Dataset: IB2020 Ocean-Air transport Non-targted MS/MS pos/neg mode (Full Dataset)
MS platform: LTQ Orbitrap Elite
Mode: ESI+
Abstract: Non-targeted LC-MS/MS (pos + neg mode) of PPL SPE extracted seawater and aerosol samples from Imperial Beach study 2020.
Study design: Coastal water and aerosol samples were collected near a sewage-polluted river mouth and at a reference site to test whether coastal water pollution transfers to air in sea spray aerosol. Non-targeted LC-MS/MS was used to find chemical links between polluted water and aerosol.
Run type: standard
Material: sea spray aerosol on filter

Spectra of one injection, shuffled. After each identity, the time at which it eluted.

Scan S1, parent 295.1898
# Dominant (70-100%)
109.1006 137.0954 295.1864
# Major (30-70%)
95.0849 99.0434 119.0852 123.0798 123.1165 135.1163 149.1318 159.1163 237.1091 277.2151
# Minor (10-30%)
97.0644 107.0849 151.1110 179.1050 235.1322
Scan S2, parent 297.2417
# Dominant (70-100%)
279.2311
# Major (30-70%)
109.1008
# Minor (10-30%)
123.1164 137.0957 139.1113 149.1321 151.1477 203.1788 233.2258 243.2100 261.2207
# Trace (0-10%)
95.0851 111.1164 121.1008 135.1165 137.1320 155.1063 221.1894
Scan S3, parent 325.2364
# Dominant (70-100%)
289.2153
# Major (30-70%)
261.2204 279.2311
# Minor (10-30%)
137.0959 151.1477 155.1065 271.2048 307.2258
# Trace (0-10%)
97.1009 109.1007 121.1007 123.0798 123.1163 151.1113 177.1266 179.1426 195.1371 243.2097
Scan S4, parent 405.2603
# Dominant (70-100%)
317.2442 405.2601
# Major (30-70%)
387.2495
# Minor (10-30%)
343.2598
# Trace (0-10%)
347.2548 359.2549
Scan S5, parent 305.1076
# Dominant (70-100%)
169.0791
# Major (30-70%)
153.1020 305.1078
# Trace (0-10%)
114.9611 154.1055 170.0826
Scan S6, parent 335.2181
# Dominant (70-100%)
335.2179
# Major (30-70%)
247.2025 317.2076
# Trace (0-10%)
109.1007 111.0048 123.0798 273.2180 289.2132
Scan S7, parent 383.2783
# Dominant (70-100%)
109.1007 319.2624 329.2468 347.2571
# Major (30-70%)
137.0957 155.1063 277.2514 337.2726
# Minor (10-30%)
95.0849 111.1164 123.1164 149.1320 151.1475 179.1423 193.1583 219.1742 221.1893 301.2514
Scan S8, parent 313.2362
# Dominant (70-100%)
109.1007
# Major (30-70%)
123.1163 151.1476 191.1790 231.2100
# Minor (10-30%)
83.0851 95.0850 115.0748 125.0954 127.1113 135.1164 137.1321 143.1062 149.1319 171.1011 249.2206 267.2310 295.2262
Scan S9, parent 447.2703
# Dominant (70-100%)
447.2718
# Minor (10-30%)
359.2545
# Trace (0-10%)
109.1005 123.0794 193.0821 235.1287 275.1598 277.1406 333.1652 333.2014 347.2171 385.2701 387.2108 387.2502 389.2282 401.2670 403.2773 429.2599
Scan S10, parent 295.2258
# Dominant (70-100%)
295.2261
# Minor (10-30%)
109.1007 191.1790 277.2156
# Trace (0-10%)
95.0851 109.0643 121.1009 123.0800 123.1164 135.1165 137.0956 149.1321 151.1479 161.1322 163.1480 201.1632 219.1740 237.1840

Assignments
S1 (295.1898): Composition C17H27O4+; not identified further. Retention time: 490 s.
Annotated peaks: 95.0849: C7H11+; 97.0644: C6H9O+; 99.0434: C5H7O2+; 107.0849: C8H11+; 109.1006: C8H13+; 119.0852: C9H11+; 123.0798: C8H11O+; 123.1165: C9H15+; 135.1163: C10H15+; 137.0954: C9H13O+; 149.1318: C11H17+; 151.1110: C10H15O+; 159.1163: C12H15+; 235.1322: C14H19O3+ loss of C3H8O; 295.1864: precursor
S2 (297.2417): C18H33O3+; most likely C18H32O3 as [M+H]+. No structure assigned. Retention time: 557 s.
Annotated peaks: 95.0851: C7H11+; 109.1008: C8H13+; 111.1164: C8H15+; 121.1008: C9H13+; 123.1164: C9H15+; 135.1165: C10H15+; 137.0957: C9H13O+; 137.1320: C10H17+; 139.1113: C9H15O+; 149.1321: C11H17+; 151.1477: C11H19+; 155.1063: C9H15O2+; 203.1788: C15H23+ loss of C3H10O3; 221.1894: C15H25O+ loss of C3H8O2; 233.2258: C17H29+ loss of CH2O2 + H2O; 243.2100: C18H27+ loss of 3 H2O; 261.2207: C18H29O+ loss of 2 H2O; 279.2311: C18H31O2+ loss of H2O
S3 (325.2364): C19H33O4+; most likely C19H32O4 as [M+H]+. No structure assigned. (p = 0.92). Retention time: 536 s.
Annotated peaks: 97.1009: C7H13+; 109.1007: C8H13+; 121.1007: C9H13+; 123.0798: C8H11O+; 123.1163: C9H15+; 137.0959: C9H13O+; 151.1113: C10H15O+; 151.1477: C11H19+; 155.1065: C9H15O2+; 177.1266: C12H17O+; 179.1426: C12H19O+; 195.1371: C12H19O2+; 243.2097: C18H27+ loss of CH6O4; 261.2204: C18H29O+ loss of CH2O2 + H2O; 271.2048: C19H27O+ loss of 3 H2O; 279.2311: C18H31O2+ loss of CH2O2; 289.2153: C19H29O2+ loss of 2 H2O; 307.2258: C19H31O3+ loss of H2O
S4 (405.2603): C22H38NaO5+; most likely C22H38O5 as [M+Na]+. No structure assigned. Retention time: 547 s.
Annotated peaks: 317.2442: C19H34NaO2+ loss of C3H4O3; 343.2598: C21H36NaO2+ loss of CH2O3; 347.2548: C20H36NaO3+ loss of C2H2O2; 359.2549: C21H36NaO3+ loss of CH2O2; 387.2495: C22H36NaO4+ loss of H2O; 405.2601: precursor
S5 (305.1076): [M+H]+ of C12H21N2O3PS: diazinon, CCOP(=S)(OCC)Oc1cc(C)nc(C(C)C)n1. (p = 0.93). Retention time: 559 s.
Annotated peaks: 114.9611: H4O3PS+; 169.0791: C8H13N2S+; 305.1078: precursor
Candidates for C12H21N2O3PS [M+H]+, with the chance of each: diazinon, CCOP(=S)(OCC)Oc1cc(C)nc(C(C)C)n1: 93%; something else: 7%
S6 (335.2181): C18H32NaO4+; most likely C18H32O4 as [M+Na]+. No structure assigned. Retention time: 512 s.
Annotated peaks: 111.0048: C3H4NaO3+; 123.0798: C8H11O+; 247.2025: C15H28NaO+ loss of C3H4O3; 273.2180: C17H30NaO+ loss of CH2O3; 289.2132: C17H30NaO2+ loss of CH2O2; 317.2076: C18H30NaO3+ loss of H2O; 335.2179: precursor
S7 (383.2783): C22H39O5+; most likely C22H38O5 as [M+H]+. No structure assigned. Retention time: 550 s.
Annotated peaks: 95.0849: C7H11+; 109.1007: C8H13+; 111.1164: C8H15+; 123.1164: C9H15+; 137.0957: C9H13O+; 149.1320: C11H17+; 151.1475: C11H19+; 155.1063: C9H15O2+; 179.1423: C12H19O+; 193.1583: C13H21O+; 219.1742: C15H23O+; 221.1893: C15H25O+; 277.2514: C19H33O+; 301.2514: C21H33O+ loss of CH6O4; 319.2624: C21H35O2+ loss of CH2O2 + H2O; 329.2468: C22H33O2+ loss of 3 H2O; 337.2726: C21H37O3+ loss of CH2O2; 347.2571: C22H35O3+ loss of 2 H2O
S8 (313.2362): C18H33O4+; most likely C18H32O4 as [M+H]+. No structure assigned. (p = 0.81). Retention time: 512 s.
Annotated peaks: 83.0851: C6H11+; 95.0850: C7H11+; 109.1007: C8H13+; 115.0748: C6H11O2+; 123.1163: C9H15+; 125.0954: C8H13O+; 127.1113: C8H15O+; 135.1164: C10H15+; 137.1321: C10H17+; 143.1062: C8H15O2+; 149.1319: C11H17+; 151.1476: C11H19+; 171.1011: C9H15O3+; 191.1790: C14H23+; 231.2100: C17H27+ loss of CH6O4; 249.2206: C17H29O+ loss of CH2O2 + H2O; 267.2310: C17H31O2+ loss of CH2O2; 295.2262: C18H31O3+ loss of H2O
S9 (447.2703): C24H40NaO6+; most likely C24H40O6 as [M+Na]+. No structure assigned. Retention time: 528 s.
Annotated peaks: 123.0794: C8H11O+; 193.0821: C9H14NaO3+; 235.1287: C12H20NaO3+; 275.1598: C15H24NaO3+; 277.1406: C14H22NaO4+; 333.1652: C17H26NaO5+; 333.2014: C18H30NaO4+; 347.2171: C19H32NaO4+; 359.2545: C21H36NaO3+ loss of C3H4O3; 385.2701: C23H38NaO3+ loss of CH2O3; 387.2502: C22H36NaO4+ loss of C2H4O2; 389.2282: C21H34NaO5+ loss of C3H6O; 429.2599: C24H38NaO5+ loss of H2O; 447.2718: precursor
S10 (295.2258): Composition C18H31O3+; not identified further. (p = 1.00). Retention time: 539 s.
Annotated peaks: 95.0851: C7H11+; 109.0643: C7H9O+; 109.1007: C8H13+; 121.1009: C9H13+; 123.0800: C8H11O+; 123.1164: C9H15+; 135.1165: C10H15+; 137.0956: C9H13O+; 149.1321: C11H17+; 151.1479: C11H19+; 161.1322: C12H17+; 163.1480: C12H19+; 191.1790: C14H23+; 201.1632: C15H21+ loss of C3H10O3; 219.1740: C15H23O+ loss of C3H8O2; 237.1840: C15H25O2+ loss of C3H6O; 277.2156: C18H29O2+ loss of H2O; 295.2261: precursor
